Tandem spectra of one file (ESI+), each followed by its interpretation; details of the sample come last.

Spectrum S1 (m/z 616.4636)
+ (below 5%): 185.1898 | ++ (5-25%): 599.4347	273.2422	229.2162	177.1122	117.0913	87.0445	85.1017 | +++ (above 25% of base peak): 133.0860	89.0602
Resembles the [M+NH4]+ spectrum of Polidocanol (CCCCCCCCCCCCOCCOCCOCCOCCOCCOCCOCCOCCOCCO, m/z 600.4681); the precursor differs by +O. So [M+NH4]+ of C30H62O11. Most simply an extra oxygen (hydroxylated or oxidized form), position undetermined. The scaffold is a hypothesis. Eluted at 395 s.
Fragment ions: 85.1017 C6H13+; 87.0445 C4H7O2+; 89.0602 C4H9O2+; 117.0913 C6H13O2+; 133.0860 C6H13O3+; 177.1122 C8H17O4+; 185.1898 C12H25O+; 229.2162 C14H29O2+; 273.2422 C16H33O3+; 599.4347 C30H63O11+ (loss of NH3)

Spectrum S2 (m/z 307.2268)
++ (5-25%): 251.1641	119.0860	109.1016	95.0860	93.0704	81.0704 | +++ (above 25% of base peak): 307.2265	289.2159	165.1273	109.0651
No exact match. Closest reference: FA 18:2;O3 ([M+H-2H2O]+ 293.2111), shifted by +14.0157 (+CH2). That gives C19H31O3+. The link is tentative. Eluted at 396 s.
Fragment ions: 81.0704 C6H9+; 93.0704 C7H9+; 95.0860 C7H11+; 109.0651 C7H9O+ (loss of C12H22O2); 109.1016 C8H13+ (loss of C11H18O3); 119.0860 C9H11+ (loss of C10H20O3); 165.1273 C11H17O+ (loss of C8H14O2); 289.2159 C19H29O2+ (loss of H2O); 307.2265 precursor

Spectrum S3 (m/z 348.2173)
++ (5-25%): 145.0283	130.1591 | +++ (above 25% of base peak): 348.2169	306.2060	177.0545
Ion formula C20H30NO4+; adduct and structure open. Class: Cinnamic acids and derivatives. Estimated probability 1.00. Eluted at 396 s.
Fragment ions: 130.1591 C8H20N+; 145.0283 C9H5O2+; 177.0545 C10H9O3+ (loss of C10H21NO); 306.2060 C18H28NO3+ (loss of C2H2O); 348.2169 precursor

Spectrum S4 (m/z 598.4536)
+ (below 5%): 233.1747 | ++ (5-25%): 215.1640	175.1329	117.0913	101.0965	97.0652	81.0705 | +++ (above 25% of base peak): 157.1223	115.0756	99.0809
Likely formula C30H60O10 ([M+NH4]+, ion C30H64NO10+). Class: Organooxygen compounds. Estimated probability 0.91. Eluted at 398 s.
Structure candidates for C30H60O10 [M+NH4]+, most likely first: C=CCOCC(C)OCC(C)OCC(C)OCC(C)OCC(C)OCC(C)OCC(C)OCC(C)OCC(C)O (in silico) (0.16); C=CCOC(C)COC(C)COC(C)COC(C)COC(C)COC(C)COC(C)COC(C)COC(C)CO (in silico) (0.04); 1,5,9,13,17,21,25,29,33,37-decaoxacyclotetracontane, C1COCCCOCCCOCCCOCCCOCCCOCCCOCCCOCCCOCCCOC1 (0.03); not listed (0.77)
Fragment ions: 81.0705 C6H9+; 97.0652 C6H9O+; 99.0809 C6H11O+; 101.0965 C6H13O+; 115.0756 C6H11O2+; 117.0913 C6H13O2+; 157.1223 C9H17O2+; 175.1329 C9H19O3+; 215.1640 C12H23O3+; 233.1747 C12H25O4+

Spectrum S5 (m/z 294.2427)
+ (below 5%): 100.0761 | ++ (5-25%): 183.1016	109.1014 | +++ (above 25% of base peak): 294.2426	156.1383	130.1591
Likely formula C18H31NO2 ([M+H]+, ion C18H32NO2+). Estimated probability 0.96. Eluted at 399 s.
Structure candidates for C18H31NO2 [M+H]+, most likely first: CCCCN(CCCC)C(=O)C12CCC(CC1=O)C2(C)C (in silico) (0.12); not listed (0.88)
Fragment ions: 100.0761 C5H10NO+ (loss of C13H22O); 109.1014 C8H13+ (loss of C10H19NO2); 130.1591 C8H20N+ (loss of C10H12O2); 156.1383 C9H18NO+ (loss of C9H14O); 294.2426 precursor

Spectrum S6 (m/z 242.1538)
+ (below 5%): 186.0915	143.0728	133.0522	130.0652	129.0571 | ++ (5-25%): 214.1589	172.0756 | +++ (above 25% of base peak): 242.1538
Ion formula C16H20NO+; adduct and structure open. Estimated probability 0.98. Eluted at 399 s.
Fragment ions: 130.0652 C9H8N+ (loss of C7H12O); 143.0728 C10H9N+•; 172.0756 C11H10NO+ (loss of C5H10); 186.0915 C12H12NO+ (loss of C4H8); 214.1589 C15H20N+ (loss of CO); 242.1538 precursor

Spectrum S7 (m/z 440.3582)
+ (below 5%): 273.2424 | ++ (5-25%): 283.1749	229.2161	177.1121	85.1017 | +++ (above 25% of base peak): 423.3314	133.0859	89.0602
Likely formula C22H46O7 ([M+NH4]+, ion C22H50NO7+). Class: Organooxygen compounds. Estimated probability 1.00. Eluted at 400 s.
Structure candidates for C22H46O7 [M+NH4]+, most likely first: CCCCCCCCCCOCCOCCOCCOCCOCCOCCO (0.45); CC(C)CCCCCCCOCCOCCOCCOCCOCCOCCO (0.06); not listed (0.49)
Fragment ions: 85.1017 C6H13+; 89.0602 C4H9O2+; 133.0859 C6H13O3+; 177.1121 C8H17O4+; 229.2161 C14H29O2+; 283.1749 C12H27O7+ (loss of C10H23N); 423.3314 C22H47O7+ (loss of NH3)

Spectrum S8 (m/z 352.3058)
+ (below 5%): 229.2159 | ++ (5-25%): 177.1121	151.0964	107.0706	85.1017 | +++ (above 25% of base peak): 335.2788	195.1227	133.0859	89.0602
Likely formula C18H38O5 ([M+NH4]+, ion C18H42NO5+). Class: Organooxygen compounds. Estimated probability 0.99. Eluted at 401 s.
Structure candidates for C18H38O5 [M+NH4]+, most likely first: 2-[2-[2-(2-decoxyethoxy)ethoxy]ethoxy]ethanol, CCCCCCCCCCOCCOCCOCCOCCO (0.37); 2-[2-[2-[2-(8-methylnonoxy)ethoxy]ethoxy]ethoxy]ethanol, CC(C)CCCCCCCOCCOCCOCCOCCO (0.05); not listed (0.58)
Fragment ions: 85.1017 C6H13+; 107.0706 C4H11O3+; 151.0964 C6H15O4+; 195.1227 C8H19O5+ (loss of C10H23N); 335.2788 C18H39O5+ (loss of NH3)

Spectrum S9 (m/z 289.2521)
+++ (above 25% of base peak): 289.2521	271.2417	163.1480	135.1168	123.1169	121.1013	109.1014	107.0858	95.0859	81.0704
Ion formula C20H33O+; adduct and structure open. Class: Prenol lipids. Estimated probability 1.00. Eluted at 403 s.
Fragment ions: 81.0704 C6H9+; 95.0859 C7H11+ (loss of C13H22O); 107.0858 C8H11+ (loss of C12H22O); 109.1014 C8H13+ (loss of C12H20O); 121.1013 C9H13+ (loss of C11H20O); 123.1169 C9H15+ (loss of C11H18O); 135.1168 C10H15+ (loss of C10H18O); 163.1480 C12H19+ (loss of C8H14O); 271.2417 C20H31+ (loss of H2O); 289.2521 precursor

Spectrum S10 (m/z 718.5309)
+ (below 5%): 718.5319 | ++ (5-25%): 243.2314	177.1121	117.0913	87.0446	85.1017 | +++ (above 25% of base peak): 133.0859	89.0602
Likely formula C35H72O13 ([M+NH4]+, ion C35H76NO13+). Class: Organooxygen compounds. Estimated probability 0.97. Eluted at 405 s.
Structure candidates for C35H72O13 [M+NH4]+, most likely first: CCCCCCCCCCCOCCOCCOCCOCCOCCOCCOCCOCCOCCOCCOCCOCCO (0.48); not listed (0.52)
Fragment ions: 85.1017 C6H13+; 87.0446 C4H7O2+; 89.0602 C4H9O2+; 117.0913 C6H13O2+; 133.0859 C6H13O3+; 177.1121 C8H17O4+; 243.2314 C15H31O2+; 718.5319 precursor

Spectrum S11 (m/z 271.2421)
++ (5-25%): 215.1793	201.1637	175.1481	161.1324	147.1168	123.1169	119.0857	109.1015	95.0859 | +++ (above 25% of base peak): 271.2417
Ion formula C20H31+; adduct and structure open. Estimated probability 1.00. Eluted at 405 s.
Fragment ions: 95.0859 C7H11+ (loss of C13H20); 109.1015 C8H13+ (loss of C12H18); 119.0857 C9H11+ (loss of C11H20); 123.1169 C9H15+ (loss of C11H16); 147.1168 C11H15+ (loss of C9H16); 161.1324 C12H17+ (loss of C8H14); 175.1481 C13H19+ (loss of C7H12); 201.1637 C15H21+ (loss of C5H10); 215.1793 C16H23+ (loss of C4H8); 271.2417 precursor

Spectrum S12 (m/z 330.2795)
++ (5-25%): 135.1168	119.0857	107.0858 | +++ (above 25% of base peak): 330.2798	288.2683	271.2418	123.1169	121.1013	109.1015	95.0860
Ion formula C22H36NO+; adduct and structure open. Class: Prenol lipids. Estimated probability 0.97. Eluted at 405 s.
Fragment ions: 95.0860 C7H11+; 107.0858 C8H11+; 109.1015 C8H13+; 119.0857 C9H11+; 121.1013 C9H13+; 123.1169 C9H15+; 135.1168 C10H15+ (loss of C12H21NO); 271.2418 C20H31+ (loss of C2H5NO); 288.2683 C20H34N+ (loss of C2H2O); 330.2798 precursor

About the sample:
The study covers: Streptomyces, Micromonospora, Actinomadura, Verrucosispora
Instrument: Q Exactive
Study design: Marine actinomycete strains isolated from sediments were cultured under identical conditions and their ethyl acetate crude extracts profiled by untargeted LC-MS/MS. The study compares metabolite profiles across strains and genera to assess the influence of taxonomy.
This injection: extract: ethyl acetate; method: Q Exactive, C18, positive mode; time: 7 days; medium: medium A1; strain: PTE-012; material: bacterial culture crude extract
Study: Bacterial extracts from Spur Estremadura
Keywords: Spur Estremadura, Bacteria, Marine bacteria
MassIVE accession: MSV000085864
